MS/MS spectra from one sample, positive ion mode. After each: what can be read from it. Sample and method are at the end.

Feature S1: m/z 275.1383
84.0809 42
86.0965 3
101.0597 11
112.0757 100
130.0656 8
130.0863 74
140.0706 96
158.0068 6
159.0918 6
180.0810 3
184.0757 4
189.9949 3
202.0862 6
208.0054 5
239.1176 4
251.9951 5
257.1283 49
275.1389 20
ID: Composition C15H19N2O3+; not identified further. Estimated probability 0.98. Retention time: 128 s.
Fragment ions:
  84.0809 = C5H10N+
  101.0597 = C5H9O2+
  112.0757 = C6H10NO+
  130.0656 = C9H8N+
  130.0863 = C6H12NO2+
  140.0706 = C7H10NO2+
  159.0918 = C10H11N2+
  202.0862 = C12H12NO2+ loss of C3H7NO
  239.1176 = C15H15N2O+ loss of 2 H2O
  257.1283 = C15H17N2O2+ loss of H2O
  275.1389 = C15H19N2O3+ precursor

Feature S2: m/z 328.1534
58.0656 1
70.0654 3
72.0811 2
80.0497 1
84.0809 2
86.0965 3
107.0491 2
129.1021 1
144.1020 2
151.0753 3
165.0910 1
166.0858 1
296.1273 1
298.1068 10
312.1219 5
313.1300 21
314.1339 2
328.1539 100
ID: Composition C19H22NO4+; not identified further. Estimated probability 1.00. Retention time: 130 s.
Fragment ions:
  58.0656 = C3H8N+
  70.0654 = C4H8N+
  72.0811 = C4H10N+
  80.0497 = C5H6N+
  84.0809 = C5H10N+
  86.0965 = C5H12N+
  107.0491 = C7H7O+
  144.1020 = C7H14NO2+
  151.0753 = C9H11O2+
  165.0910 = C10H13O2+
  166.0858 = C9H12NO2+
  296.1273 = C18H18NO3+ loss of CH4O
  298.1068 = C17H16NO4+ loss of C2H6
  312.1219 = C18H18NO4+ loss of CH4
  313.1300 = C18H19NO4+•
  328.1539 = C19H22NO4+ precursor

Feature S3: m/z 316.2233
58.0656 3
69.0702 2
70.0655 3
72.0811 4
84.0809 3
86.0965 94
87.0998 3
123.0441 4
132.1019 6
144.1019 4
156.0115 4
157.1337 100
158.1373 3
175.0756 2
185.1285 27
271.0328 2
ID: Ion C15H30N3O4+, likely [M+H]+ of C15H29N3O4; structure open. Estimated probability 0.99. Retention time: 131 s.
Ranked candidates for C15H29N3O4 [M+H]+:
  Ala-Ile-Ile, CCC(C)C(NC(=O)C(NC(=O)C(C)N)C(C)CC)C(=O)O (0.08)
  Ala-Ile-Leu, CCC(C)C(NC(=O)C(C)N)C(=O)NC(CC(C)C)C(=O)O (0.06)
  Ala-Leu-Ile, CCC(C)C(NC(=O)C(CC(C)C)NC(=O)C(C)N)C(=O)O (0.05)
  Ala-Leu-Leu, CC(C)CC(NC(=O)C(CC(C)C)NC(=O)C(C)N)C(=O)O (0.03)
  other (0.78)
Fragment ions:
  72.0811 = C4H10N+
  86.0965 = C5H12N+
  123.0441 = C7H7O2+
  132.1019 = C6H14NO2+
  157.1337 = C8H17N2O+
  185.1285 = C9H17N2O2+

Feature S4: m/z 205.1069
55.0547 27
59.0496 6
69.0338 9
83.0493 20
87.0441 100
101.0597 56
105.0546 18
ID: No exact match. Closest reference: Ethylene glycol diglycidyl ether, C(COCC1CO1)OCC1CO1 ([M+H]+ 175.0965), shifted by +30.0106 (+CH2O). Likely C9H16O5, observed as [M+H]+. Treat the relationship as a lead only. Retention time: 132 s.
Fragment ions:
  55.0547 = C4H7+
  59.0496 = C3H7O+
  83.0493 = C5H7O+
  87.0441 = C4H7O2+
  101.0597 = C5H9O2+
  105.0546 = C4H9O3+

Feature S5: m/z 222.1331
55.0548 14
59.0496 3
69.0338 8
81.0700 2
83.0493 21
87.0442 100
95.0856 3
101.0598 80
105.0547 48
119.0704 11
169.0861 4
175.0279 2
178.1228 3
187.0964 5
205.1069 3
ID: Ion C9H20NO5+, likely [M+NH4]+ of C9H16O5; structure open. Estimated probability 0.96. Retention time: 133 s.
Ranked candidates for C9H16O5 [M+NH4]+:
  3-(3-hydroxybutanoyloxy)pentanoic acid, CCC(CC(=O)O)OC(=O)CC(C)O (0.10)
  3-(3-hydroxypentanoyloxy)butanoic acid, CCC(O)CC(=O)OC(C)CC(=O)O (0.04)
  other (0.86)
Fragment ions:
  55.0548 = C4H7+
  69.0338 = C4H5O+
  83.0493 = C5H7O+
  87.0442 = C4H7O2+
  101.0598 = C5H9O2+
  105.0547 = C4H9O3+
  119.0704 = C5H11O3+
  187.0964 = C9H15O4+ loss of H2O + NH3

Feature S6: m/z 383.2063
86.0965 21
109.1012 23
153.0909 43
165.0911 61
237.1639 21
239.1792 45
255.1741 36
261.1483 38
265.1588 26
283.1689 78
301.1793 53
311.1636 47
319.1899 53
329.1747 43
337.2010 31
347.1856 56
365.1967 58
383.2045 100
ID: Level 4: C20H31O7+. Retention time: 134 s.
Fragment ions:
  109.1012 = C8H13+
  153.0909 = C9H13O2+
  165.0911 = C10H13O2+
  237.1639 = C18H21+
  239.1792 = C18H23+
  255.1741 = C18H23O+
  261.1483 = C16H21O3+
  265.1588 = C19H21O+
  283.1689 = C19H23O2+
  301.1793 = C19H25O3+ loss of CH6O4
  311.1636 = C20H23O3+ loss of H8O4
  319.1899 = C19H27O4+ loss of CH2O2 + H2O
  329.1747 = C20H25O4+ loss of 3 H2O
  337.2010 = C19H29O5+ loss of CH2O2
  347.1856 = C20H27O5+ loss of 2 H2O
  365.1967 = C20H29O6+ loss of H2O
  383.2045 = C20H31O7+ precursor

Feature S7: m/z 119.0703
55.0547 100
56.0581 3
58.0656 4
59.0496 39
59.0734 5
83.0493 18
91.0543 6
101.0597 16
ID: Ion C5H11O3+, likely [M+H]+ of C5H10O3; structure open. Estimated probability 0.99. Retention time: 135 s.
Ranked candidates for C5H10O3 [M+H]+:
  5-hydroxypentanoic acid, O=C(O)CCCCO (0.35)
  4-Hydroxyisovaleric acid, CC(CO)CC(=O)O (0.08)
  3-Hydroxy-2-methyl-[S-(R,R)]-butanoic acid, CC(O)C(C)C(=O)O (0.03)
  other (0.54)
Fragment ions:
  55.0547 = C4H7+ loss of CH2O2 + H2O
  59.0496 = C3H7O+ loss of C2H4O2
  83.0493 = C5H7O+ loss of 2 H2O
  101.0597 = C5H9O2+ loss of H2O

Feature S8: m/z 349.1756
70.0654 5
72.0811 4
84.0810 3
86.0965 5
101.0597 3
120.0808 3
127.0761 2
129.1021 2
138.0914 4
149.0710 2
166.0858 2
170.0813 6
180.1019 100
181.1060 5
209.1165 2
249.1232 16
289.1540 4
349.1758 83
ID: Ion C18H25N2O5+, likely [M+H]+ of C18H24N2O5; structure open. Estimated probability 0.72. Retention time: 136 s.
Fragment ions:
  70.0654 = C4H8N+
  86.0965 = C5H12N+
  170.0813 = C8H12NO3+
  180.1019 = C10H14NO2+
  249.1232 = C13H17N2O3+
  289.1540 = C16H21N2O3+ loss of C2H4O2
  349.1758 = C18H25N2O5+ precursor

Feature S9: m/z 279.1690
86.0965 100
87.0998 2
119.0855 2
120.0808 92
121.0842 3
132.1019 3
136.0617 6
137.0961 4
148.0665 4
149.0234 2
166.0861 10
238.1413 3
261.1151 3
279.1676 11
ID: [M+H]+ of C15H22N2O3. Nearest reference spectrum H-Leu-Phe-OH, CC(C)CC(N)C(=O)NC(Cc1ccccc1)C(=O)O; the fit is partial, so an isomer is as likely. Alternative with the same formula: H-Phe-Leu-OH (CC(C)CC(NC(=O)C(N)Cc1ccccc1)C(=O)O). Retention time: 137 s.
Fragment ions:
  86.0965 = C5H12N+
  120.0808 = C8H10N+
  132.1019 = C6H14NO2+
  149.0234 = C8H5O3+
  166.0861 = C9H12NO2+
  279.1676 = C15H23N2O3+ precursor

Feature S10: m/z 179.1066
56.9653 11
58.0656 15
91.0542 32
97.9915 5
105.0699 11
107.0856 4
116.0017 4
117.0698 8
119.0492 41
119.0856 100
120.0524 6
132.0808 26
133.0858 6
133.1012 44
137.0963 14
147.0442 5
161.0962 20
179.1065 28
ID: Composition C11H15O2+; not identified further. Estimated probability 1.00. Retention time: 139 s.
Fragment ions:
  91.0542 = C7H7+ loss of C4H8O2
  105.0699 = C8H9+ loss of C3H6O2
  107.0856 = C8H11+ loss of C3H4O2
  117.0698 = C9H9+ loss of C2H6O2
  119.0492 = C8H7O+ loss of C3H8O
  119.0856 = C9H11+ loss of C2H4O2
  133.1012 = C10H13+ loss of CH2O2
  137.0963 = C9H13O+ loss of C2H2O
  161.0962 = C11H13O+ loss of H2O
  179.1065 = C11H15O2+ precursor

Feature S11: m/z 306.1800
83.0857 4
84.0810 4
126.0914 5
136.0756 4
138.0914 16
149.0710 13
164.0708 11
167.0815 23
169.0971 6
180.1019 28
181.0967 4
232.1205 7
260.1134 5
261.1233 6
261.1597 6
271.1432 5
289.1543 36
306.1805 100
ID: Ion formula probably C16H24N3O3+. Estimated probability 0.86. Retention time: 143 s.
Fragment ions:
  83.0857 = C6H11+
  84.0810 = C5H10N+
  126.0914 = C7H12NO+
  136.0756 = C8H10NO+
  138.0914 = C8H12NO+
  149.0710 = C8H9N2O+
  164.0708 = C9H10NO2+
  167.0815 = C8H11N2O2+
  169.0971 = C8H13N2O2+
  180.1019 = C10H14NO2+
  181.0967 = C9H13N2O2+
  232.1205 = C13H16N2O2+•
  261.1233 = C14H17N2O3+ loss of C2H7N
  261.1597 = C15H21N2O2+ loss of CH3NO
  271.1432 = C16H19N2O2+ loss of H2O + NH3
  289.1543 = C16H21N2O3+ loss of NH3
  306.1805 = C16H24N3O3+ precursor

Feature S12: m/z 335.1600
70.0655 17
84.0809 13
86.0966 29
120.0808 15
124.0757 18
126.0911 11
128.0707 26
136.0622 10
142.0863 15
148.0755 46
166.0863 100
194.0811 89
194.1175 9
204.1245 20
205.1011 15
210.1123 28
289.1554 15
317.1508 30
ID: Ion C17H23N2O5+, likely [M+H]+ of C17H22N2O5; structure open. Estimated probability 0.71. Retention time: 144 s.
Fragment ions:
  70.0655 = C4H8N+
  84.0809 = C5H10N+
  86.0966 = C5H12N+
  120.0808 = C8H10N+
  124.0757 = C7H10NO+
  126.0911 = C7H12NO+
  128.0707 = C6H10NO2+
  142.0863 = C7H12NO2+
  148.0755 = C9H10NO+
  166.0863 = C9H12NO2+
  194.0811 = C10H12NO3+
  194.1175 = C11H16NO2+
  205.1011 = C16H13+
  210.1123 = C11H16NO3+
  289.1554 = C16H21N2O3+ loss of CH2O2
  317.1508 = C17H21N2O4+ loss of H2O

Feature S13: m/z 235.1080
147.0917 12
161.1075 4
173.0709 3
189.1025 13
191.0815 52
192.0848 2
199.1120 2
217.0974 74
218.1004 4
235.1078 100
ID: Composition C12H15N2O3+; not identified further. Estimated probability 1.00. Retention time: 146 s.
Fragment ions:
  147.0917 = C9H11N2+ loss of C3H4O3
  161.1075 = C10H13N2+ loss of C2H2O3
  189.1025 = C11H13N2O+ loss of CH2O2
  191.0815 = C10H11N2O2+ loss of C2H4O
  217.0974 = C12H13N2O2+ loss of H2O
  235.1078 = C12H15N2O3+ precursor

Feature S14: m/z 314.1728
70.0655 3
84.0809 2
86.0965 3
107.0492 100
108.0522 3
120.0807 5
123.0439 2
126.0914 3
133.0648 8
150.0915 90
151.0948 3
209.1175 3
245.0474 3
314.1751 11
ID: Composition C19H24NO3+; not identified further. Estimated probability 1.00. Retention time: 148 s.
Fragment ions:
  107.0492 = C7H7O+
  120.0807 = C8H10N+
  133.0648 = C9H9O+
  150.0915 = C9H12NO+
  314.1751 = C19H24NO3+ precursor

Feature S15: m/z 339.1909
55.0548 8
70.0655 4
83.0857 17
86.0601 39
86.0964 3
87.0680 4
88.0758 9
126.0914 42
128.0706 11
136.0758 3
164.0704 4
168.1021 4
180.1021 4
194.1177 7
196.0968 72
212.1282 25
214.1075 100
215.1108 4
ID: Ion formula probably C17H27N2O5+. This ion alone may not settle the call. Estimated probability 0.59. Retention time: 149 s.
Fragment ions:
  55.0548 = C4H7+
  83.0857 = C6H11+
  86.0601 = C4H8NO+
  88.0758 = C4H10NO+
  126.0914 = C7H12NO+
  128.0706 = C6H10NO2+
  194.1177 = C11H16NO2+
  196.0968 = C10H14NO3+
  212.1282 = C11H18NO3+
  214.1075 = C10H16NO4+

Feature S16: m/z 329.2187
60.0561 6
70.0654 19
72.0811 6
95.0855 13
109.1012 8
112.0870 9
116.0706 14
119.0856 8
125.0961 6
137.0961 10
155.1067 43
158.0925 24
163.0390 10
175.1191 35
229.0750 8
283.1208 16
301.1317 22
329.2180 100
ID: Ion C15H29N4O4+, likely [M+H]+ of C15H28N4O4; structure open. Estimated probability 0.95. Retention time: 150 s.
Fragment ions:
  70.0654 = C4H8N+
  72.0811 = C4H10N+
  95.0855 = C7H11+
  109.1012 = C8H13+
  112.0870 = C5H10N3+
  116.0706 = C5H10NO2+
  119.0856 = C9H11+
  125.0961 = C8H13O+
  137.0961 = C9H13O+
  155.1067 = C9H15O2+
  158.0925 = C6H12N3O2+
  163.0390 = C9H7O3+
  175.1191 = C6H15N4O2+
  329.2180 = C15H29N4O4+ precursor

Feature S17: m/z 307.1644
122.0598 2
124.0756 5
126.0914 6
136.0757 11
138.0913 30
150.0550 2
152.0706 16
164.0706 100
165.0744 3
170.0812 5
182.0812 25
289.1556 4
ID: Composition C16H23N2O4+; not identified further. Estimated probability 0.99. Retention time: 151 s.
Fragment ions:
  124.0756 = C7H10NO+
  126.0914 = C7H12NO+
  136.0757 = C8H10NO+
  138.0913 = C8H12NO+
  152.0706 = C8H10NO2+
  164.0706 = C9H10NO2+
  170.0812 = C8H12NO3+
  182.0812 = C9H12NO3+
  289.1556 = C16H21N2O3+ loss of H2O

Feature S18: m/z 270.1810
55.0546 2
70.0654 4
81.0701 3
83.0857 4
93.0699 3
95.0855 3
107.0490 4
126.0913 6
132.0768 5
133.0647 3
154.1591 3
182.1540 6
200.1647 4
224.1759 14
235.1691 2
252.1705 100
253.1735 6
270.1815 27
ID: Ion C13H24N3O3+, likely [M+H]+ of C13H23N3O3; structure open. Estimated probability 0.82. Retention time: 152 s.
Fragment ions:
  83.0857 = C6H11+
  126.0913 = C7H12NO+
  132.0768 = C4H10N3O2+
  182.1540 = C11H20NO+ loss of C2H4N2O2
  224.1759 = C12H22N3O+ loss of CH2O2
  252.1705 = C13H22N3O2+ loss of H2O
  270.1815 = C13H24N3O3+ precursor

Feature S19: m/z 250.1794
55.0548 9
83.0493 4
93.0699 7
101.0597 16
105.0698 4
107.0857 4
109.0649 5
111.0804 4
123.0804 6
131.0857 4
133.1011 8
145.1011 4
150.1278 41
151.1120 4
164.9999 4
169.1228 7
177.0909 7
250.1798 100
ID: Composition C15H24NO2+; not identified further. Estimated probability 0.96. Retention time: 157 s.
Fragment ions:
  55.0548 = C4H7+
  83.0493 = C5H7O+
  93.0699 = C7H9+
  101.0597 = C5H9O2+
  105.0698 = C8H9+
  107.0857 = C8H11+
  109.0649 = C7H9O+
  111.0804 = C7H11O+
  123.0804 = C8H11O+
  131.0857 = C10H11+
  133.1011 = C10H13+
  145.1011 = C11H13+
  150.1278 = C10H16N+
  151.1120 = C10H15O+ loss of C5H9NO
  169.1228 = C10H17O2+ loss of C5H7N
  177.0909 = C11H13O2+ loss of C4H11N
  250.1798 = C15H24NO2+ precursor

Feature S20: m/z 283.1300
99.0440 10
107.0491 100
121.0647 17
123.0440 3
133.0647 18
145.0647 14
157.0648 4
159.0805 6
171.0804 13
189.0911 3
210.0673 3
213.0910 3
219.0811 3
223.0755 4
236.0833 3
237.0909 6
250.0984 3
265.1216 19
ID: Composition C16H20NaO3+; not identified further. This ion alone may not settle the call. Estimated probability 0.91. Retention time: 159 s.
Fragment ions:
  99.0440 = C5H7O2+
  107.0491 = C7H7O+
  121.0647 = C8H9O+
  133.0647 = C9H9O+
  145.0647 = C10H9O+
  159.0805 = C11H11O+
  171.0804 = C12H11O+

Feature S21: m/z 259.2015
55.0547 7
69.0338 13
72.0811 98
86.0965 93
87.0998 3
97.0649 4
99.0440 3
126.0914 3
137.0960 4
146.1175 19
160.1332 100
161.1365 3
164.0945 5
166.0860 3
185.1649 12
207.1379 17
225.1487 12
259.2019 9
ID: Ion C13H27N2O3+, likely [M+H]+ of C13H26N2O3; structure open. Estimated probability 0.97. Retention time: 159 s.
Ranked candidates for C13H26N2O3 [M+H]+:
  CCOC(=O)C(NC(=O)C(N)C(C)C)C(C)CC (in silico) (0.13)
  other (0.87)
Fragment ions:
  55.0547 = C4H7+
  69.0338 = C4H5O+
  72.0811 = C4H10N+
  86.0965 = C5H12N+
  97.0649 = C6H9O+
  146.1175 = C7H16NO2+
  160.1332 = C8H18NO2+ loss of C5H9NO
  185.1649 = C10H21N2O+ loss of C3H6O2
  259.2019 = C13H27N2O3+ precursor

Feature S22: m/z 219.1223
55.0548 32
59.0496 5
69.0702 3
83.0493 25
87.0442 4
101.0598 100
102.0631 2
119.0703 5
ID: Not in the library, but it fragments like Ethylene glycol diglycidyl ether (C(COCC1CO1)OCC1CO1) offset by +44.0262 = +C2H4O. That gives C10H18O5 ([M+H]+). The formula is firmer than the structure. Retention time: 161 s.
Fragment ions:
  55.0548 = C4H7+
  59.0496 = C3H7O+
  83.0493 = C5H7O+
  87.0442 = C4H7O2+
  101.0598 = C5H9O2+
  119.0703 = C5H11O3+

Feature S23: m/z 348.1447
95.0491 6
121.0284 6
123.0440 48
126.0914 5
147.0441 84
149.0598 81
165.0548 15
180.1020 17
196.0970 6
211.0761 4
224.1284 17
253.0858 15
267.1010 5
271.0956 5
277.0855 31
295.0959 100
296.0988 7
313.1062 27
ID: Ion C18H22NO6+, likely [M+NH4]+ of C18H18O6; structure open. Estimated probability 0.98. Retention time: 162 s.
Ranked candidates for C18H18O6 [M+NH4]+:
  O=C(O)CC(c1cccc(O)c1)C(CC(=O)O)c1cccc(O)c1 (in silico) (0.12)
  O=C(O)CCc1ccc(Oc2cc(CCC(=O)O)ccc2O)cc1 (0.04)
  other (0.84)
Fragment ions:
  95.0491 = C6H7O+
  121.0284 = C7H5O2+
  123.0440 = C7H7O2+
  147.0441 = C9H7O2+
  149.0598 = C9H9O2+
  165.0548 = C9H9O3+
  180.1020 = C10H14NO2+
  196.0970 = C10H14NO3+
  211.0761 = C14H11O2+
  224.1284 = C12H18NO3+
  253.0858 = C16H13O3+ loss of C2H9NO3
  267.1010 = C17H15O3+ loss of CH7NO3
  271.0956 = C16H15O4+ loss of C2H7NO2
  277.0855 = C18H13O3+ loss of H9NO3
  295.0959 = C18H15O4+ loss of 2 H2O + NH3
  313.1062 = C18H17O5+ loss of H2O + NH3

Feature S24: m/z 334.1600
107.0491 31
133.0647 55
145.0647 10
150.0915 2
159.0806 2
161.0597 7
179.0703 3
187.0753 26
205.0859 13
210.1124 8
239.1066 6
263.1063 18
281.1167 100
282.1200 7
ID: Not annotated. Retention time: 164 s.

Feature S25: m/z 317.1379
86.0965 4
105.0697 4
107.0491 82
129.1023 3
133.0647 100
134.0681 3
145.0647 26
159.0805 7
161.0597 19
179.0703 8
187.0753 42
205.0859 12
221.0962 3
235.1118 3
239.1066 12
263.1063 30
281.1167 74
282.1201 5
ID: Ion C18H21O5+, likely [M+H]+ of C18H20O5; structure open. Estimated probability 0.97. Retention time: 165 s.
Fragment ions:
  107.0491 = C7H7O+
  133.0647 = C9H9O+
  145.0647 = C10H9O+
  159.0805 = C11H11O+
  161.0597 = C10H9O2+
  179.0703 = C10H11O3+
  187.0753 = C12H11O2+
  205.0859 = C12H13O3+
  239.1066 = C16H15O2+ loss of C2H6O3
  263.1063 = C18H15O2+ loss of 3 H2O
  281.1167 = C18H17O3+ loss of 2 H2O

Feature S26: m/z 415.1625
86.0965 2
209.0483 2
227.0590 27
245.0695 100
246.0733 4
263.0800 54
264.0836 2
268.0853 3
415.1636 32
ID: Not annotated. Retention time: 166 s.

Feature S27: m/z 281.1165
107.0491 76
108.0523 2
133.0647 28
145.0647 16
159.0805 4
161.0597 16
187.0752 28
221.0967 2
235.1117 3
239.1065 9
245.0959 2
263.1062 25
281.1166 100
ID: Composition C18H17O3+; not identified further. Estimated probability 1.00. Retention time: 167 s.
Fragment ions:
  107.0491 = C7H7O+
  133.0647 = C9H9O+
  145.0647 = C10H9O+
  159.0805 = C11H11O+
  161.0597 = C10H9O2+
  187.0752 = C12H11O2+ loss of C6H6O
  239.1065 = C16H15O2+ loss of C2H2O
  263.1062 = C18H15O2+ loss of H2O
  281.1166 = C18H17O3+ precursor

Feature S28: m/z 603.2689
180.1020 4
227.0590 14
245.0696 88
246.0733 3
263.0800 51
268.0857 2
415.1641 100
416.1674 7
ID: No confident match or formula. Retention time: 167 s.

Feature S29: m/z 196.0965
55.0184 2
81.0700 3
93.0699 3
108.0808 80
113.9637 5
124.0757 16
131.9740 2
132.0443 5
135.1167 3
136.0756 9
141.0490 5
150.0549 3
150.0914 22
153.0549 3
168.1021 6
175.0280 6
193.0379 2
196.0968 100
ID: Ion C10H14NO3+, likely [M+H]+ of C10H13NO3; structure open. Estimated probability 0.71. Retention time: 168 s.
Fragment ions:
  81.0700 = C6H9+
  93.0699 = C7H9+
  108.0808 = C7H10N+ loss of C3H4O3
  124.0757 = C7H10NO+ loss of C3H4O2
  132.0443 = C8H6NO+ loss of C2H8O2
  136.0756 = C8H10NO+ loss of C2H4O2
  150.0914 = C9H12NO+ loss of CH2O2
  168.1021 = C9H14NO2+ loss of CO
  196.0968 = C10H14NO3+ precursor

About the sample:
Sample origin: Homo sapiens
Acquired on: Q Exactive
Clinical group: healthy
Extract: ethanol-water (9:1)
Material: feces
Method: C18 positive ESI, Q Exactive
Data set: Amerindians UrbanizationGradient
MassIVE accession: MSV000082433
